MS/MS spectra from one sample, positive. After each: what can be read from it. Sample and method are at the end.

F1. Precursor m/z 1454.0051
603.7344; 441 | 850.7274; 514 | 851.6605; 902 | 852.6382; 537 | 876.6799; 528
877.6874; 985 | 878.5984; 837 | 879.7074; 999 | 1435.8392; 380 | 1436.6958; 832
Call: Not annotated. Retention time: 66.3 min.

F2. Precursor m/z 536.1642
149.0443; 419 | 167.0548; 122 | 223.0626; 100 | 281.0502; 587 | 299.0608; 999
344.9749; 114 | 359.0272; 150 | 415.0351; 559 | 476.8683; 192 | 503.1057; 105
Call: No annotation. Retention time: 82.8 min.

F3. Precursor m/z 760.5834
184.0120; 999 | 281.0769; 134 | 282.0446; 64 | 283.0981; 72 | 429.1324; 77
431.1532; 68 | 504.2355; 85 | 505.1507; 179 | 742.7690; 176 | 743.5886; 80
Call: Ion formula C42H83NO8P+; adduct and structure open. Likely class: Glycerophospholipids. Retention time: 83.2 min.
Fragment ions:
  281.0769 C10H18O7P+

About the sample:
Organism: Homo sapiens
Acquired on: LTQ Orbitrap Velos
Treatment: icMERS-CoV infection
Time: 36 h
Material: primary lung fibroblasts
Method: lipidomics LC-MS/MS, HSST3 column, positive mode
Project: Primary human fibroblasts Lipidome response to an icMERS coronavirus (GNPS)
